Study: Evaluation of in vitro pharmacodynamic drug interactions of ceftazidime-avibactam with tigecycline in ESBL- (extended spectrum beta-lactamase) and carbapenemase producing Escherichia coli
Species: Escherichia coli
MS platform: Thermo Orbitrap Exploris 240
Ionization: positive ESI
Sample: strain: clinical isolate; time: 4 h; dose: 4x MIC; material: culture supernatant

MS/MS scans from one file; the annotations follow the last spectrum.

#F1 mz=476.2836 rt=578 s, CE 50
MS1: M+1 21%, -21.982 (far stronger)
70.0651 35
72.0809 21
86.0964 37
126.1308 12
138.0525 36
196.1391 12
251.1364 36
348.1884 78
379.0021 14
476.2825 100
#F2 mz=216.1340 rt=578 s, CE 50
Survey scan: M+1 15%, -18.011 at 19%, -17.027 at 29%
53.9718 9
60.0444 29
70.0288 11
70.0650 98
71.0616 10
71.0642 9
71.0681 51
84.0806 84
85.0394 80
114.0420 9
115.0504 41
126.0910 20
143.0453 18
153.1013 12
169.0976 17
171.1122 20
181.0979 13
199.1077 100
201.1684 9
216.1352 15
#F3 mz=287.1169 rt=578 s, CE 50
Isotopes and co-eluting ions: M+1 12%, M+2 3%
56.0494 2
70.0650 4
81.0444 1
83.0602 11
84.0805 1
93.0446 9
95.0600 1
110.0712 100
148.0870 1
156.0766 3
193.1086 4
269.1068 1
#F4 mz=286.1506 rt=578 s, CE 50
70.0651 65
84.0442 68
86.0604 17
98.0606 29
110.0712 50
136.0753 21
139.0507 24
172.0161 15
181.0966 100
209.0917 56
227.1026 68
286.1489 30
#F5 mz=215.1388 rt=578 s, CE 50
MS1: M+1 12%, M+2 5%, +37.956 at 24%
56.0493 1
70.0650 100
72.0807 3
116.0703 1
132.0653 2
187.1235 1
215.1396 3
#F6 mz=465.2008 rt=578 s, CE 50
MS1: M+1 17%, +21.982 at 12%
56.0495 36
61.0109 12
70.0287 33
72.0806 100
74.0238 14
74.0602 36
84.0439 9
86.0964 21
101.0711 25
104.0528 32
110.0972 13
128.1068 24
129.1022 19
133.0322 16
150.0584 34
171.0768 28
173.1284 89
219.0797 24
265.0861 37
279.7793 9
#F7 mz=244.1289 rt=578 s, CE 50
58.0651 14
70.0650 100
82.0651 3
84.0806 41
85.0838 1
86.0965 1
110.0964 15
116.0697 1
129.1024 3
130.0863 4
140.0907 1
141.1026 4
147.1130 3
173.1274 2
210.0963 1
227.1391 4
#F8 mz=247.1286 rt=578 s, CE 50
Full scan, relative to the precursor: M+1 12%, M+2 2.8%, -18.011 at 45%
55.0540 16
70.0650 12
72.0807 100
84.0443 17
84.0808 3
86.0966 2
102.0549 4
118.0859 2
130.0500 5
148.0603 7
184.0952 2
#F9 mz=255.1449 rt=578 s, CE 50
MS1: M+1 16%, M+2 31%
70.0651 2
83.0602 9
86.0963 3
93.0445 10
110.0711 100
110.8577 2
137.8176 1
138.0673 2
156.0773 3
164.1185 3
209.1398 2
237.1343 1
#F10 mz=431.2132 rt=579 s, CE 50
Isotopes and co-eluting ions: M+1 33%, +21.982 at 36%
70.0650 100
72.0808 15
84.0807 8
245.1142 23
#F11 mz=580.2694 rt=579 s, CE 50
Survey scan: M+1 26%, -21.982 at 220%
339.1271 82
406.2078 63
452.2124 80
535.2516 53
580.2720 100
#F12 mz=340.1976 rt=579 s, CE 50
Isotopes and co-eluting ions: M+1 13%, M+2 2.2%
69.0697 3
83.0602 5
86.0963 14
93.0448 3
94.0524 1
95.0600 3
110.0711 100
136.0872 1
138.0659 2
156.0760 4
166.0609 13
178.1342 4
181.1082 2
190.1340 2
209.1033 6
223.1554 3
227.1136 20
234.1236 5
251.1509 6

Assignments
F1 (476.2836): Ion C22H39N5NaO5+, likely [M+Na]+ of C22H39N5O5; structure open. Likely class: Polypeptides.
F2 (216.1340): Peaks explained: 199.1077 C9H15N2O3+, 115.0504 C4H7N2O2+, 85.0394 C3H5N2O+, 84.0806 C5H10N+, 70.0650 C4H8N+, 60.0444 C2H6NO+. The ion is C9H18N3O3+. (p = 0.99)
F3 (287.1169): Ion C11H19N4O3S+, likely [M+H]+ of C11H18N4O3S; structure open. Likely class: Carboxylic acids and derivatives.
Structure candidates for C11H18N4O3S [M+H]+, most likely first: Histidylmethionine, CSCCC(NC(=O)C(N)Cc1c[nH]cn1)C(=O)O: 0.30; methionylhistidine, CSCCC(N)C(=O)NC(Cc1cnc[nH]1)C(=O)O: 0.05; other: 0.65
F4 (286.1506): Fragments: 227.1026 C10H15N2O4+, 181.0966 C9H13N2O2+, 84.0442 C4H6NO+. Ion C11H20N5O4+, likely [M+H]+ of C11H19N5O4; structure open. (p = 0.90).
Structure candidates for C11H19N5O4 [M+H]+, most likely first: cyclo(L-arginyl-glutamyl), N=C(N)NCCCC1NC(=O)C(CCC(=O)O)NC1=O: 0.40; NC(N)=NCCCC(NC(=O)C1CCC(=O)N1)C(=O)O: 0.04; other: 0.56
F5 (215.1388): The ion is C10H19N2O3+. May be an in-source fragment.
F6 (465.2008): Ion C18H33N4O8S+, likely [M+H]+ of C18H32N4O8S; structure open. Likely class: Carboxylic acids and derivatives.
Structure candidates for C18H32N4O8S [M+H]+, most likely first: CSCCC(NC(=O)C(CC(=O)O)NC(=O)C(NC(=O)C(N)C(C)O)C(C)C)C(=O)O (in silico): 0.06; CSCCC(NC(=O)CC(NC(=O)C(NC(=O)C(N)C(C)O)C(C)C)C(=O)O)C(=O)O (in silico): 0.05; other: 0.89
F7 (244.1289): Fragment formulas: 110.0964 C7H12N+, 84.0806 C5H10N+, 70.0650 C4H8N+, 58.0651 C3H8N+. Ion C10H18N3O4+, likely [M+H]+ of C10H17N3O4; structure open. (p = 0.97).
Structure candidates for C10H17N3O4 [M+H]+, most likely first: Pro-Ala-Gly, CC(NC(=O)C1CCCN1)C(=O)NCC(=O)O: 0.17; other: 0.83
F8 (247.1286): The ion is C10H19N2O5+. May be an in-source fragment.
F9 (255.1449): Diagnostic: 110.0711 histidine immonium. Level 3: C11H18N4O3 | [M+H]+ | histidyl-dl-valine or isomer | C(c1cnc[nH]1)C(N)C(=O)NC(C(=O)O)C(C)C
F10 (431.2132): Ion C18H31N4O8+, likely [M+H]+ of C18H30N4O8; structure open.
Structure candidates for C18H30N4O8 [M+H]+, most likely first: CC(C)C(NC(=O)C(N)CO)C(=O)N1CCCC1C(=O)NC(CCC(=O)O)C(=O)O (in silico): 0.15; other: 0.85
F11 (580.2694): Ion C23H39N7NaO9+, likely [M+Na]+ of C23H39N7O9; structure open. This ion alone may not settle the call.
F12 (340.1976): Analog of Histidinyl-Isoleucine (CCC(C)C(NC(=O)C(N)Cc1c[nH]cn1)C(=O)O); mass difference +71.0371, +C3H5NO. So [M+H]+ of C15H25N5O4. Probably an alanine-size residue added; the site is not known. The scaffold is a hypothesis.
